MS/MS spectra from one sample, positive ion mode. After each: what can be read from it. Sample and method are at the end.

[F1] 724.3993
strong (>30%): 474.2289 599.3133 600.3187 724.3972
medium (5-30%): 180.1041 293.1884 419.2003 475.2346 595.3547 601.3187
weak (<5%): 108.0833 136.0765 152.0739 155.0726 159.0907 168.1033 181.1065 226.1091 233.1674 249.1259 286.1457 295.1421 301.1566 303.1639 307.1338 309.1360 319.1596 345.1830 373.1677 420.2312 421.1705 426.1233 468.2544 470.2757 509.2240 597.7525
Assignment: Formula only (level 4): C41H50FN7O4, [M+H]+. Observed at 315 s.
Peak assignments: 155.0726 C6H8FN4+ | 159.0907 C10H11N2+ | 168.1033 C6H15FNO3+ | 180.1041 C7H15FNO3+ | 233.1674 C11H22FN2O2+ | 319.1596 C21H20FN2+ | 421.1705 C28H22FN2O+ | 426.1233 C25H17FN3O3+ | 470.2757 C25H36N5O4+ | 509.2240 C32H30FN2O3+ | 599.3133 C34H40FN6O3+ | 600.3187 C39H42N3O3+ | 724.3972 C41H51FN7O4+ (precursor)

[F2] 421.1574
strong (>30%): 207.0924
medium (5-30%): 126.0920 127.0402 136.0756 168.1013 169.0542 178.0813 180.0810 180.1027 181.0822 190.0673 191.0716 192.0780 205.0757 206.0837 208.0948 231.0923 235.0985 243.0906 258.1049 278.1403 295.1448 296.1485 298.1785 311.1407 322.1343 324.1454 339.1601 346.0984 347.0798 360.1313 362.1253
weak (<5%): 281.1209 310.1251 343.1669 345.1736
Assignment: C22H21ClN6O, [M+H]+: Losartan Carboxaldehyde or an isomer (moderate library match). CCCCc1nc(Cl)c(C=O)n1Cc1ccc(-c2ccccc2-c2nn[nH]n2)cc1. Belongs to Organoheterocyclic compounds / Azoles. Observed at 347 s.
Peak assignments: 180.0810 C13H10N+ | 205.0757 C14H9N2+ | 206.0837 C14H10N2+• | 243.0906 C17H11N2+ | 258.1049 C16H17ClN+ | 339.1601 C22H19N4+ (loss of H3ClN2O)

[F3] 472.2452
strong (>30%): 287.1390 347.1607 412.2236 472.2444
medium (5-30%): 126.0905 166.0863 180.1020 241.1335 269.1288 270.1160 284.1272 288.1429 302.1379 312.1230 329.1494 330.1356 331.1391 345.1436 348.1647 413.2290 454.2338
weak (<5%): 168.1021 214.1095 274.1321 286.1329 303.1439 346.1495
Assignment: Ion C25H34N3O6+, likely [M+H]+ of C25H33N3O6; structure open. Class: Tetrapyrroles and derivatives. (p = 0.91). Observed at 347 s.
Peak assignments: 126.0905 C7H12NO+ | 166.0863 C9H12NO2+ | 168.1021 C9H14NO2+ | 180.1020 C10H14NO2+ | 241.1335 C15H17N2O+ | 269.1288 C16H17N2O2+ | 284.1272 C17H18NO3+ | 287.1390 C16H19N2O3+ | 302.1379 C17H20NO4+ | 312.1230 C18H18NO4+ | 329.1494 C18H21N2O4+ | 330.1356 C18H20NO5+ | 345.1436 C18H21N2O5+ | 347.1607 C18H23N2O5+ | 412.2236 C23H30N3O4+ (loss of C2H4O2) | 454.2338 C25H32N3O5+ (loss of H2O) | 472.2444 C25H34N3O6+ (precursor)

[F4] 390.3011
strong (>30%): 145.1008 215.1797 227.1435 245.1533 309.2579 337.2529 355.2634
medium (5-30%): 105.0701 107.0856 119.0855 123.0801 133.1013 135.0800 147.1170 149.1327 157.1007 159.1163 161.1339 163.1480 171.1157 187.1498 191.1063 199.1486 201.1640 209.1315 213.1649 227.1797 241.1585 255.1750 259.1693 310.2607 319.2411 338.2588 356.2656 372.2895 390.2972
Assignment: The ion is C24H40NO3+. Class: Steroids and steroid derivatives. (p = 0.98). Observed at 358 s.
Peak assignments: 105.0701 C8H9+ | 107.0856 C8H11+ | 119.0855 C9H11+ | 123.0801 C8H11O+ | 133.1013 C10H13+ | 135.0800 C9H11O+ | 145.1008 C11H13+ | 147.1170 C11H15+ | 149.1327 C11H17+ | 157.1007 C12H13+ | 159.1163 C12H15+ | 163.1480 C12H19+ | 171.1157 C13H15+ | 191.1063 C12H15O2+ | 199.1486 C15H19+ | 201.1640 C15H21+ | 209.1315 C16H17+ | 213.1649 C16H21+ | 215.1797 C16H23+ | 227.1797 C17H23+ | 245.1533 C16H21O2+ | 259.1693 C17H23O2+ | 309.2579 C23H33+ (loss of CH7NO3) | 319.2411 C24H31+ (loss of H9NO3) | 337.2529 C24H33O+ (loss of 2 H2O + NH3) | 355.2634 C24H35O2+ (loss of H2O + NH3) | 372.2895 C24H38NO2+ (loss of H2O) | 390.2972 C24H40NO3+ (precursor)

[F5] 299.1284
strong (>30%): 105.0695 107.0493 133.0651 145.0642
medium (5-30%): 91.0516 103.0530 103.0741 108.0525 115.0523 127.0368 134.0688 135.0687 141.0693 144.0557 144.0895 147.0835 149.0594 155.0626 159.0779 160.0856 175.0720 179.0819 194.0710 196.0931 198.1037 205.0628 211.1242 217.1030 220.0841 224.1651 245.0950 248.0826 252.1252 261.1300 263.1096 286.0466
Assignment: The ion is C18H19O4+. (p = 1.00). Observed at 363 s.
Peak assignments: 105.0695 C8H9+ | 107.0493 C7H7O+ | 133.0651 C9H9O+ | 141.0693 C11H9+ | 145.0642 C10H9O+ | 149.0594 C9H9O2+ | 245.0950 C18H13O+ (loss of 3 H2O) | 248.0826 C17H12O2+•
Structure candidates for C18H18O4 [M+H]+, most likely first: 23% Enterolactone, O=C1OCC(Cc2cccc(O)c2)C1Cc1cccc(O)c1 | 5% 3,4-bis[(4-hydroxyphenyl)methyl]oxolan-2-one, O=C1OCC(Cc2ccc(O)cc2)C1Cc1ccc(O)cc1 | 72% not listed

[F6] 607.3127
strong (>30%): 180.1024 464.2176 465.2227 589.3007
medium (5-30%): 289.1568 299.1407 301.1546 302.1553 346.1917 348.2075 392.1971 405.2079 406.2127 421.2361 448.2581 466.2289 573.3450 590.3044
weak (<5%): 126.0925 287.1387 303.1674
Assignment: Ion C33H43N4O7+, likely [M+H]+ of C33H42N4O7; structure open. Class: Tetrapyrroles and derivatives. (p = 0.91). Observed at 368 s.
Peak assignments: 126.0925 C7H12NO+ | 180.1024 C10H14NO2+ | 287.1387 C16H19N2O3+ | 299.1407 C17H19N2O3+ | 301.1546 C17H21N2O3+ | 303.1674 C12H23N4O5+ | 346.1917 C22H24N3O+ | 348.2075 C22H26N3O+ | 392.1971 C23H26N3O3+ | 405.2079 C26H29O4+ | 406.2127 C24H28N3O3+ | 448.2581 C27H34N3O3+ | 464.2176 C26H30N3O5+ | 465.2227 C26H31N3O5+• | 589.3007 C33H41N4O6+ (loss of H2O)

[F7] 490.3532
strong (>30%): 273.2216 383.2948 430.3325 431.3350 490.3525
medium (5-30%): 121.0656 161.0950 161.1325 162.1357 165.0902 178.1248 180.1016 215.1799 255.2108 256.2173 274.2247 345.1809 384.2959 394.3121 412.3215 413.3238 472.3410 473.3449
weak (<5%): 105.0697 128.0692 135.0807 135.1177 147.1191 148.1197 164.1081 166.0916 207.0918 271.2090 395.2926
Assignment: Ion C29H48NO5+, likely [M+H]+ of C29H47NO5; structure open. Class: Steroids and steroid derivatives. (p = 0.94). Observed at 371 s.
Peak assignments: 105.0697 C8H9+ | 121.0656 C8H9O+ | 135.0807 C9H11O+ | 135.1177 C10H15+ | 161.0950 C11H13O+ | 161.1325 C12H17+ | 164.1081 C10H14NO+ | 165.0902 C10H13O2+ | 180.1016 C10H14NO2+ | 215.1799 C16H23+ | 255.2108 C19H27+ | 273.2216 C19H29O+ | 383.2948 C26H39O2+ | 394.3121 C27H40NO+ (loss of C2H8O4) | 395.2926 C27H39O2+ (loss of C2H9NO3) | 412.3215 C27H42NO2+ (loss of C2H6O3) | 430.3325 C27H44NO3+ (loss of C2H4O2) | 472.3410 C29H46NO4+ (loss of H2O) | 490.3525 C29H48NO5+ (precursor)
Structure candidates for C29H47NO5 [M+H]+, most likely first: 15% CC(=O)OC1CC(CO)CNC12OC1CC3C4CCC5CC(O)CCC5(C)C4CCC3(C)C1C2C (in silico) | 3% CC(=O)OC1CCC2(C)C(CCC3C2CCC2(C)C3CC3OC4(NCC(CO)CC4O)C(C)C32)C1 (in silico) | 82% not listed

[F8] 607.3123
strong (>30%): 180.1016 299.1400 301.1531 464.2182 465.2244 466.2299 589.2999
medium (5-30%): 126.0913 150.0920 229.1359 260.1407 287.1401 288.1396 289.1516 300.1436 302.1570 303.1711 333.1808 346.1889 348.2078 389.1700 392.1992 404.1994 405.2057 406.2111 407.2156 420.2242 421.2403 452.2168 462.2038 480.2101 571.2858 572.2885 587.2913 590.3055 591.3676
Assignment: Ion C33H43N4O7+, likely [M+H]+ of C33H42N4O7; structure open. Class: Tetrapyrroles and derivatives. (p = 0.91). Observed at 371 s.
Peak assignments: 126.0913 C7H12NO+ | 150.0920 C9H12NO+ | 180.1016 C10H14NO2+ | 287.1401 C16H19N2O3+ | 288.1396 C20H18NO+ | 289.1516 C11H21N4O5+ | 299.1400 C17H19N2O3+ | 301.1531 C17H21N2O3+ | 303.1711 C17H23N2O3+ | 333.1808 C18H25N2O4+ | 346.1889 C19H26N2O4+• | 348.2078 C22H26N3O+ | 389.1700 C20H25N2O6+ | 392.1992 C23H26N3O3+ | 404.1994 C24H26N3O3+ | 405.2057 C26H29O4+ | 406.2111 C24H28N3O3+ | 452.2168 C25H30N3O5+ | 464.2182 C26H30N3O5+ | 465.2244 C28H33O6+ | 480.2101 C26H30N3O6+ | 589.2999 C33H41N4O6+ (loss of H2O)

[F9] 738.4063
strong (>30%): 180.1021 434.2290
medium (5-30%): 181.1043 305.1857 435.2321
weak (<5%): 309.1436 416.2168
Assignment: Level 4: C41H49F2N9O2 | [M+H]+. Observed at 384 s.
Peak assignments: 180.1021 C10H14NO2+ | 305.1857 C10H22FN8O2+ | 309.1436 C21H19F2+

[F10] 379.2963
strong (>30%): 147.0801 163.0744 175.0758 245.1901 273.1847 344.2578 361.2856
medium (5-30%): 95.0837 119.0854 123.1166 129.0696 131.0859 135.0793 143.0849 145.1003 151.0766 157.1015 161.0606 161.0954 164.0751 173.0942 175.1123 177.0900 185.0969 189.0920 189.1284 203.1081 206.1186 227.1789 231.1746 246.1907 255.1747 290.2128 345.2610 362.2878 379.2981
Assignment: Ion C22H39N2O3+, likely [M+H]+ of C22H38N2O3; structure open. (p = 0.87). Observed at 386 s.
Peak assignments: 119.0854 C9H11+ | 123.1166 C9H15+ | 129.0696 C10H9+ | 131.0859 C10H11+ | 143.0849 C11H11+ | 145.1003 C11H13+ | 147.0801 C10H11O+ | 157.1015 C12H13+ | 161.0606 C10H9O2+ | 161.0954 C11H13O+ | 163.0744 C10H11O2+ | 175.0758 C11H11O2+ | 175.1123 C12H15O+ | 177.0900 C11H13O2+ | 185.0969 C13H13O+ | 189.0920 C12H13O2+ | 189.1284 C13H17O+ | 203.1081 C13H15O2+ | 206.1186 C12H16NO2+ | 231.1746 C16H23O+ | 245.1901 C17H25O+ | 290.2128 C18H28NO2+ (loss of C4H11NO) | 344.2578 C22H34NO2+ (loss of H2O + NH3) | 361.2856 C22H37N2O2+ (loss of H2O) | 379.2981 C22H39N2O3+ (precursor)

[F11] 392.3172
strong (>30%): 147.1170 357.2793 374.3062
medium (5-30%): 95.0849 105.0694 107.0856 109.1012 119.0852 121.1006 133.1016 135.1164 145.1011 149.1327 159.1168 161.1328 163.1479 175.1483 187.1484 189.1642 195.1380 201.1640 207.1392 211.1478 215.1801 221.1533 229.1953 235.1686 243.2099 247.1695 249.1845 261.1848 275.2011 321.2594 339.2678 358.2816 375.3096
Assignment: The ion is C24H42NO3+. Class: Steroids and steroid derivatives. (p = 1.00). Observed at 389 s.
Peak assignments: 95.0849 C7H11+ | 105.0694 C8H9+ | 107.0856 C8H11+ | 109.1012 C8H13+ | 119.0852 C9H11+ | 121.1006 C9H13+ | 133.1016 C10H13+ | 135.1164 C10H15+ | 145.1011 C11H13+ | 147.1170 C11H15+ | 149.1327 C11H17+ | 159.1168 C12H15+ | 161.1328 C12H17+ | 163.1479 C12H19+ | 175.1483 C13H19+ | 187.1484 C14H19+ | 189.1642 C14H21+ | 195.1380 C12H19O2+ | 201.1640 C15H21+ | 207.1392 C13H19O2+ | 211.1478 C16H19+ | 215.1801 C16H23+ | 221.1533 C14H21O2+ | 229.1953 C17H25+ | 235.1686 C15H23O2+ | 243.2099 C18H27+ | 247.1695 C16H23O2+ | 249.1845 C16H25O2+ | 261.1848 C17H25O2+ | 275.2011 C18H27O2+ | 321.2594 C24H33+ (loss of H9NO3) | 339.2678 C24H35O+ (loss of 2 H2O + NH3) | 357.2793 C24H37O2+ (loss of H2O + NH3) | 374.3062 C24H40NO2+ (loss of H2O)

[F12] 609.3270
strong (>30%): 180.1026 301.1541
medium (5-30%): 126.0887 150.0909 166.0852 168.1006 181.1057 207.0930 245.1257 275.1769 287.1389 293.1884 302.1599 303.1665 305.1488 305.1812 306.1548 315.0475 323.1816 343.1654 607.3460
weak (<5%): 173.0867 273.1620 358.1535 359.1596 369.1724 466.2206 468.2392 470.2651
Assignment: Ion C33H45N4O7+, likely [M+H]+ of C33H44N4O7; structure open. Class: Tetrapyrroles and derivatives. (p = 0.94). Observed at 396 s.
Peak assignments: 150.0909 C9H12NO+ | 168.1006 C7H12N4O+• | 180.1026 C10H14NO2+ | 207.0930 C14H11N2+ | 273.1620 C21H21+ | 275.1769 C16H23N2O2+ | 287.1389 C16H19N2O3+ | 301.1541 C17H21N2O3+ | 303.1665 C12H23N4O5+ | 305.1488 C16H21N2O4+ | 305.1812 C12H25N4O5+ | 315.0475 C14H9N3O6+• | 343.1654 C19H23N2O4+ | 358.1535 C22H20N3O2+ | 359.1596 C19H23N2O5+ | 466.2206 C27H32NO6+ | 468.2392 C27H34NO6+ | 470.2651 C26H36N3O5+

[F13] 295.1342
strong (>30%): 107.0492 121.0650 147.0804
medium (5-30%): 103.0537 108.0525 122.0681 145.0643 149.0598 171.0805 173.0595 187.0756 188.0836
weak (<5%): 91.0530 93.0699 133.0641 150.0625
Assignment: The ion is C19H19O3+. (p = 1.00). Observed at 407 s.
Peak assignments: 93.0699 C7H9+ | 103.0537 C8H7+ | 107.0492 C7H7O+ | 121.0650 C8H9O+ | 133.0641 C9H9O+ | 145.0643 C10H9O+ | 147.0804 C10H11O+ | 149.0598 C9H9O2+ | 171.0805 C12H11O+ | 173.0595 C11H9O2+ | 187.0756 C12H11O2+

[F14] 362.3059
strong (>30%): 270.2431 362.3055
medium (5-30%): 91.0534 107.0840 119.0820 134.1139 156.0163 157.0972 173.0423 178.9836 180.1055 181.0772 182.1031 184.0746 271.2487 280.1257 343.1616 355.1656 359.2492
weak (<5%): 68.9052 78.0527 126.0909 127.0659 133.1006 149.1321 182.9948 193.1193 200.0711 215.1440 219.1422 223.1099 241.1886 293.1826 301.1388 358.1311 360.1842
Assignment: The ion is C23H40NO2+. (p = 0.97). Observed at 429 s.
Peak assignments: 91.0534 C7H7+ | 126.0909 C7H12NO+ | 133.1006 C10H13+ | 149.1321 C11H17+ | 270.2431 C16H32NO2+ (loss of C7H8) | 362.3055 C23H40NO2+ (precursor)

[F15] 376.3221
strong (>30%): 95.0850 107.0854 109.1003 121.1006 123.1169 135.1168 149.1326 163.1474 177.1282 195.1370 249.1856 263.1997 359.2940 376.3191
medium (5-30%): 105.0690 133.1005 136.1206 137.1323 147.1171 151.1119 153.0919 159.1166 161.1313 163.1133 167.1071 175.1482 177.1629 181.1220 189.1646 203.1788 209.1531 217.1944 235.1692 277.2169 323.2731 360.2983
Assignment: The ion is C24H42NO2+. Class: Steroids and steroid derivatives. (p = 1.00). Observed at 432 s.
Peak assignments: 95.0850 C7H11+ | 105.0690 C8H9+ | 107.0854 C8H11+ | 109.1003 C8H13+ | 121.1006 C9H13+ | 123.1169 C9H15+ | 133.1005 C10H13+ | 135.1168 C10H15+ | 137.1323 C10H17+ | 147.1171 C11H15+ | 149.1326 C11H17+ | 151.1119 C10H15O+ | 153.0919 C9H13O2+ | 159.1166 C12H15+ | 163.1474 C12H19+ | 167.1071 C10H15O2+ | 175.1482 C13H19+ | 177.1282 C12H17O+ | 177.1629 C13H21+ | 181.1220 C11H17O2+ | 189.1646 C14H21+ | 195.1370 C12H19O2+ | 203.1788 C15H23+ | 209.1531 C13H21O2+ | 217.1944 C16H25+ | 235.1692 C15H23O2+ | 249.1856 C16H25O2+ | 263.1997 C17H27O2+ | 277.2169 C18H29O2+ (loss of C6H13N) | 323.2731 C24H35+ (loss of 2 H2O + NH3) | 359.2940 C24H39O2+ (loss of NH3) | 376.3191 C24H42NO2+ (precursor)

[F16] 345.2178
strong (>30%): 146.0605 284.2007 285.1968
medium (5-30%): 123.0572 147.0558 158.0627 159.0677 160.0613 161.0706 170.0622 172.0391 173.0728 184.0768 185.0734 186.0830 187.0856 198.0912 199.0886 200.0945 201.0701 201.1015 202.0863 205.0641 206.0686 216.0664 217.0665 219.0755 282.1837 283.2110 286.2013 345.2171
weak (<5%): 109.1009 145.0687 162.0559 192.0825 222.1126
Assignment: Ion C20H29N2O3+, likely [M+H]+ of C20H28N2O3; structure open. (p = 0.82). Observed at 438 s.
Peak assignments: 109.1009 C8H13+ | 146.0605 C9H8NO+ | 147.0558 C8H7N2O+ | 161.0706 C9H9N2O+ | 162.0559 C9H8NO2+ | 172.0391 C10H6NO2+ | 184.0768 C12H10NO+ | 187.0856 C11H11N2O+ | 198.0912 C13H12NO+ | 201.1015 C12H13N2O+ | 202.0863 C12H12NO2+ | 206.0686 C10H10N2O3+• | 216.0664 C12H10NO3+ | 219.0755 C11H11N2O3+ | 222.1126 C12H16NO3+ | 282.1837 C19H24NO+ (loss of CH5NO2) | 284.2007 C19H26NO+ (loss of CH3NO2) | 285.1968 C18H25N2O+ (loss of C2H4O2) | 345.2171 C20H29N2O3+ (precursor)

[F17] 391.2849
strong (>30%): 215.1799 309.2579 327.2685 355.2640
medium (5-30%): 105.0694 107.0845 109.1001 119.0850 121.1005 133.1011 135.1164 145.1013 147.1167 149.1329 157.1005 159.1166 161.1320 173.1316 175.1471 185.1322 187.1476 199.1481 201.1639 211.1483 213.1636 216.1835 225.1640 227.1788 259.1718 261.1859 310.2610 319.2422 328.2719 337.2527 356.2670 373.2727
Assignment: C24H38O4, seen as [M+H]+. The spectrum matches 12-Ketolithocholic acid, CC(CCC(=O)O)C1CCC2C3CCC4CC(O)CCC4(C)C3CC(=O)C12C (MSI level 2). Belongs to Steroids and steroid derivatives. Observed at 445 s.
Peak assignments: 105.0694 C8H9+ | 107.0845 C8H11+ | 109.1001 C8H13+ | 119.0850 C9H11+ | 121.1005 C9H13+ | 133.1011 C10H13+ | 135.1164 C10H15+ | 145.1013 C11H13+ | 147.1167 C11H15+ | 149.1329 C11H17+ | 157.1005 C12H13+ | 159.1166 C12H15+ | 161.1320 C12H17+ | 173.1316 C13H17+ | 175.1471 C13H19+ | 185.1322 C14H17+ | 187.1476 C14H19+ | 199.1481 C15H19+ | 201.1639 C15H21+ | 211.1483 C16H19+ | 213.1636 C16H21+ | 215.1799 C16H23+ | 227.1788 C17H23+ | 261.1859 C17H25O2+ | 309.2579 C23H33+ (loss of CH6O4) | 319.2422 C24H31+ (loss of H8O4) | 327.2685 C23H35O+ (loss of CH2O2 + H2O) | 337.2527 C24H33O+ (loss of 3 H2O) | 355.2640 C24H35O2+ (loss of 2 H2O) | 373.2727 C24H37O3+ (loss of H2O)

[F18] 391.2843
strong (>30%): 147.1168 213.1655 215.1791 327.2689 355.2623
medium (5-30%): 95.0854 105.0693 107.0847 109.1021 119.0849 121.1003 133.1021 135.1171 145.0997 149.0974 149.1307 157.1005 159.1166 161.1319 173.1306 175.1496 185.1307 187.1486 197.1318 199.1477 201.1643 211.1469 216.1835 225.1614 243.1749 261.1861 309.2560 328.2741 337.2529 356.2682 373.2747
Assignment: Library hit: 12-Ketolithocholic acid; C24H38O4; [M+H]+; CC(CCC(=O)O)C1CCC2C3CCC4CC(O)CCC4(C)C3CC(=O)C12C. Stereochemistry is not determined. (Steroids and steroid derivatives). Observed at 446 s.
Peak assignments: 95.0854 C7H11+ | 105.0693 C8H9+ | 107.0847 C8H11+ | 109.1021 C8H13+ | 119.0849 C9H11+ | 121.1003 C9H13+ | 133.1021 C10H13+ | 135.1171 C10H15+ | 147.1168 C11H15+ | 157.1005 C12H13+ | 159.1166 C12H15+ | 161.1319 C12H17+ | 187.1486 C14H19+ | 199.1477 C15H19+ | 201.1643 C15H21+ | 211.1469 C16H19+ | 215.1791 C16H23+ | 261.1861 C17H25O2+ | 309.2560 C23H33+ (loss of CH6O4) | 327.2689 C23H35O+ (loss of CH2O2 + H2O) | 337.2529 C24H33O+ (loss of 3 H2O) | 355.2623 C24H35O2+ (loss of 2 H2O) | 373.2747 C24H37O3+ (loss of H2O)

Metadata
Sample origin: Homo sapiens
MS platform: maXis
Study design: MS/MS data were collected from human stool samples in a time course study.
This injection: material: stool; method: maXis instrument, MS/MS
Project: Human Stool Study from Human Stool
Keywords: Human, Time Course, Stool
